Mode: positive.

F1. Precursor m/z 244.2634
(244.2634, 100) (C15H34NO+ (precursor)); (235.0853, 1); (226.2536, 1) (C15H32N+ loss of H2O); (217.0746, 2); (213.0712, 1); (175.0391, 3); (85.1017, 4) (C6H13+ loss of C9H21NO); (84.9601, 1); (76.0763, 2) (C3H10NO+ loss of C12H24); (71.0862, 8) (C5H11+ loss of C10H23NO); (62.0608, 8) (C2H8NO+ loss of C13H26); (58.0659, 4) (C3H8N+ loss of C12H26O); (57.0706, 13) (C4H9+ loss of C11H25NO); (56.9656, 1)
Best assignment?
The ion is C15H34NO+. tR 6.7 min. Collision energy 40.

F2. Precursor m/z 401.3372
(401.3383, 58) (C22H45N2O4+ (precursor)); (387.2066, 13); (383.3266, 100) (C22H43N2O3+ loss of H2O); (369.1935, 23); (365.3169, 79) (C22H41N2O2+ loss of 2 H2O); (336.2898, 32) (C21H38NO2+ loss of CH7NO2); (216.7871, 17); (216.7603, 14); (121.1015, 13) (C9H13+); (95.0860, 22) (C7H11+); (81.0705, 20) (C6H9+); (70.0658, 91) (C4H8N+); (67.0550, 14) (C5H7+); (58.0660, 19) (C3H8N+)
Annotation?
C22H45N2O4+; most likely C22H44N2O4 as [M+H]+. No structure assigned. tR 6.7 min. Collision energy 40.

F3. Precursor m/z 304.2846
(304.2864, 100) (C17H38NO3+ (precursor)); (256.2629, 4); (245.1061, 3); (216.0514, 6); (122.0813, 19) (C4H12NO3+ loss of C13H26); (118.0866, 4) (C5H12NO2+ loss of C12H26O); (109.0650, 3) (C7H9O+ loss of C10H29NO2); (88.0761, 13) (C4H10NO+); (85.1017, 7) (C6H13+); (74.0606, 10) (C3H8NO+); (71.0862, 15) (C5H11+); (58.0659, 5) (C3H8N+); (57.0707, 22) (C4H9+); (56.0503, 7) (C3H6N+)
Which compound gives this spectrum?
The ion is C17H38NO3+. Likely class: Organonitrogen compounds. tR 6.7 min. Collision energy 40.

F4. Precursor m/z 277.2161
(277.2165, 100) (C18H29O2+ (precursor)); (259.2056, 7) (C18H27O+ loss of H2O); (235.1696, 24) (C15H23O2+ loss of C3H6); (149.1328, 7) (C11H17+ loss of C7H12O2); (135.1170, 10) (C10H15+ loss of C8H14O2); (133.0650, 17) (C9H9O+ loss of C9H20O); (121.1015, 9) (C9H13+ loss of C9H16O2); (107.0860, 15) (C8H11+ loss of C10H18O2); (95.0861, 10) (C7H11+ loss of C11H18O2); (93.0704, 16) (C7H9+ loss of C11H20O2); (81.0704, 14) (C6H9+ loss of C12H20O2); (79.0549, 12) (C6H7+ loss of C12H22O2); (67.0550, 14) (C5H7+); (57.0707, 12) (C4H9+)
Identity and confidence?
The ion is C18H29O2+. tR 6.7 min. Collision energy 40.

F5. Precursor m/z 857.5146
(857.5157, 15) (C43H79NaO13P+ (precursor)); (597.4863, 8); (575.5015, 8) (C35H68NaO4+); (300.9748, 3); (283.0554, 3); (283.0188, 100) (C6H13NaO9P+); (265.0107, 3); (203.0530, 5) (C6H12NaO6+); (109.1014, 3); (95.0859, 7) (C7H11+); (81.0704, 8) (C6H9+); (71.0861, 4); (69.0704, 3); (67.0550, 7) (C5H7+)
What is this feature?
C43H79NaO13P+; most likely C43H79O13P as [M+Na]+. No structure assigned. Likely class: Glycerophospholipids. tR 6.7 min. Collision energy 40.

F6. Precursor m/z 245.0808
(245.0806, 100) (C14H13O4+ (precursor)); (227.0703, 11) (C14H11O3+ loss of H2O); (217.0862, 12) (C13H13O3+ loss of CO); (203.0343, 3); (199.0757, 4) (C13H11O2+ loss of CH2O2); (189.0548, 5) (C11H9O3+ loss of C3H4O); (175.0390, 88) (C10H7O3+ loss of C4H6O); (171.0804, 3); (147.0441, 10) (C9H7O2+ loss of C5H6O2); (143.0856, 3); (128.0624, 3); (71.0861, 4); (62.0608, 6); (57.0707, 6)
What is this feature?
The ion is C14H13O4+. Likely class: Coumarins and derivatives. tR 6.7 min. Collision energy 40.

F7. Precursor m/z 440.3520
(440.3547, 100) (C29H46NO2+ (precursor)); (423.3477, 2); (422.3417, 19) (C29H44NO+ loss of H2O); (409.1655, 2); (404.3326, 3) (C29H42N+ loss of 2 H2O); (312.2698, 2) (C22H34N+ loss of C7H12O2); (286.1798, 2) (C18H24NO2+ loss of C11H22); (274.1798, 3) (C17H24NO2+ loss of C12H22); (268.1714, 2) (C18H22NO+ loss of C11H24O); (256.1702, 5) (C17H22NO+ loss of C12H24O); (238.1606, 3) (C17H20N+); (174.1278, 3) (C12H16N+); (146.0971, 2) (C10H12N+); (95.0861, 2) (C7H11+)
What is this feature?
The ion is C29H46NO2+. Another ion of the same compound would help confirm this. tR 6.7 min. Collision energy 40.

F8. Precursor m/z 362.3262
(362.3265, 100) (C20H44NO4+ (precursor)); (346.2750, 2); (301.2923, 3); (300.2898, 28) (C18H38NO2+ loss of C2H6O2); (256.2635, 20) (C16H34NO+ loss of C4H10O3); (158.9642, 2); (146.1176, 5) (C7H16NO2+); (132.1020, 6) (C6H14NO2+); (102.0918, 4) (C5H12NO+); (90.9772, 5); (88.0762, 7) (C4H10NO+); (72.0815, 4) (C4H10N+); (70.0658, 11) (C4H8N+); (57.0707, 4) (C4H9+)
Best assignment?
The ion is C20H44NO4+. Likely class: Organonitrogen compounds. tR 6.7 min. Collision energy 40.

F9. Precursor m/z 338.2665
(338.2684, 100) (C18H37NNaO3+ (precursor)); (311.0465, 3); (300.9483, 3); (163.0104, 2); (109.1014, 1) (C8H13+); (107.0858, 2) (C8H11+); (95.0858, 3) (C7H11+); (86.0605, 3) (C4H8NO+); (81.0703, 3) (C6H9+); (70.0657, 2) (C4H8N+); (69.0706, 2) (C5H9+); (67.0549, 2) (C5H7+); (62.9823, 2); (55.0549, 2) (C4H7+)
Identity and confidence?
The ion is C18H37NNaO3+. Another ion of the same compound would help confirm this. tR 6.8 min. Collision energy 40.

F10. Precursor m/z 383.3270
(383.3271, 100) (C22H43N2O3+ (precursor)); (366.3063, 12); (365.3158, 84) (C22H41N2O2+ loss of H2O); (351.1845, 25); (336.2897, 32) (C21H38NO2+ loss of CH5NO); (333.1727, 27); (215.2648, 20); (95.0858, 13) (C7H11+); (88.0762, 10) (C4H10NO+); (81.0705, 19) (C6H9+); (72.0814, 18) (C4H10N+); (70.0658, 67) (C4H8N+); (67.0550, 10) (C5H7+); (58.0658, 14) (C3H8N+)
Best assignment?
The ion is C22H43N2O3+. tR 6.7 min. Collision energy 40.

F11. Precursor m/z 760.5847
(760.5887, 4) (C42H83NO8P+ (precursor)); (185.0770, 3); (184.0735, 100) (C5H15NO4P+); (125.0000, 17) (C2H6O4P+); (86.0970, 19) (C5H12N+); (60.0815, 4) (C3H10N+)
Best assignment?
phosphatidylcholine; PC 34:1; C42H82NO8P; [M+H]+. Only the total of carbons and double bonds is known. tR 6.7 min. Collision energy 40.

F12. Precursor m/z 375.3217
(375.3224, 61) (C20H43N2O4+ (precursor)); (358.3148, 13); (357.3110, 100) (C20H41N2O3+ loss of H2O); (339.3009, 44) (C20H39N2O2+ loss of 2 H2O); (310.2740, 52) (C19H36NO2+ loss of CH7NO2); (292.2635, 9) (C19H34NO+ loss of CH9NO3); (109.1014, 13) (C8H13+); (95.0859, 25) (C7H11+); (88.0763, 12) (C4H10NO+); (83.0862, 9) (C6H11+); (81.0705, 16) (C6H9+); (70.0658, 84) (C4H8N+); (58.0658, 16) (C3H8N+); (57.0706, 10) (C4H9+)
Identity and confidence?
Ion formula probably C20H43N2O4+. tR 6.8 min. Collision energy 40.

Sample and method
Organism or sample type: Triticum aestivum
MS platform: Thermo Q Exactive HF-X Orbitrap
Sample metadata: method: positive polarity, C18; material: grain; extract: 80% methanol; strain: Zhoumai 22; cultivar: ZM22; sample source: wheat grains
Data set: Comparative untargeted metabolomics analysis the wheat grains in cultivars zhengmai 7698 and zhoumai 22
